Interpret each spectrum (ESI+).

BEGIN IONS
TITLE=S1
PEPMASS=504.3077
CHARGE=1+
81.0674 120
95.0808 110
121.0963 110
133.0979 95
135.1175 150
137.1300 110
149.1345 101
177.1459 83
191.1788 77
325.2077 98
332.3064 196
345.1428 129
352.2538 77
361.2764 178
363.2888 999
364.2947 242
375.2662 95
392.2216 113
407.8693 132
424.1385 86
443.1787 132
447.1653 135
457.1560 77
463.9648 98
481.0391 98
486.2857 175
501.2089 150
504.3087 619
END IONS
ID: [M+H]+ of LPE 20:3, C25H46NO7P (rule-based lipid annotation). Retention time: 261 s.

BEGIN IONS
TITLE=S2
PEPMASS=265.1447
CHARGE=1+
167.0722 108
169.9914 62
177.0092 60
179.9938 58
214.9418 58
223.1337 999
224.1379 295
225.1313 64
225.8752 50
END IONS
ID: The ion is C15H21O4+. (p = 0.98). Retention time: 257 s.

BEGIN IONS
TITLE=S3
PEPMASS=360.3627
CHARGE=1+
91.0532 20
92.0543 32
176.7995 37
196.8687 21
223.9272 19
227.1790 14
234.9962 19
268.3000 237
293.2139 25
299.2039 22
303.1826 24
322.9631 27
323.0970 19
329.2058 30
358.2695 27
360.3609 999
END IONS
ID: [M]+ of C25H46N: Cetalkonium, CCCCCCCCCCCCCCCC[N+](C)(C)Cc1ccccc1, or an isomer much like it. Likely class: Benzene and substituted derivatives. (p = 0.93). Retention time: 310 s.
Possible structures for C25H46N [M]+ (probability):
  42% Cetalkonium, CCCCCCCCCCCCCCCC[N+](C)(C)Cc1ccccc1
  58% other

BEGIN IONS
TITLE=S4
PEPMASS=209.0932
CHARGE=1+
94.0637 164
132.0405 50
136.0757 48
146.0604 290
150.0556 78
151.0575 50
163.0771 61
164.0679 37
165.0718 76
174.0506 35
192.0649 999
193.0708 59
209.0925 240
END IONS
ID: Level 3: C10H12N2O3 | [M+H]+ | Kynurenine or isomer | Nc1ccccc1C(=O)CC(N)C(=O)O. Retention time: 34 s.

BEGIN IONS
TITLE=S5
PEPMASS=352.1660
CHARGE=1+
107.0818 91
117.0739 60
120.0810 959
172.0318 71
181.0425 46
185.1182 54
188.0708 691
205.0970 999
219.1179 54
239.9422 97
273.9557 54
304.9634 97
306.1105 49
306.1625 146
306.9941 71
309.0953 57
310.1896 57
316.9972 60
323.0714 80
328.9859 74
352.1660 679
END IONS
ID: The ion is C20H22N3O3+. Likely class: Carboxylic acids and derivatives. (p = 0.99). Retention time: 161 s.
Possible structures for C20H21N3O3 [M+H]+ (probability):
  42% H-phe-trp-oh, NC(Cc1ccccc1)C(=O)NC(Cc1c[nH]c2ccccc12)C(=O)O
  58% other

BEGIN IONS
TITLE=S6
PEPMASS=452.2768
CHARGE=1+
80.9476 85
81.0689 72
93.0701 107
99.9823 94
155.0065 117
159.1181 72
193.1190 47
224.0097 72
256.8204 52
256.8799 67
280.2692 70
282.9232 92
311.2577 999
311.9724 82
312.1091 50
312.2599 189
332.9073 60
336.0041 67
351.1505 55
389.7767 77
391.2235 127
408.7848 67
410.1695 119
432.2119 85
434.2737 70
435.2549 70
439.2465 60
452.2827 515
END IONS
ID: Lipid: LPE 16:1 (C21H42NO7P, [M+H]+). Retention time: 246 s.

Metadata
Source: Homo sapiens
Acquired on: maXis
Preparation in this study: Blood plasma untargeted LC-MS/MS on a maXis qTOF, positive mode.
This injection: clinical group: before antibiotics; treatment: probe drugs (omeprazole, dextromethorphan, caffeine, midazolam); material: blood plasma; method: LC-MS/MS positive mode maXis; time: 060 min after dosing
Data set: INN - Drug Metabolism Blood
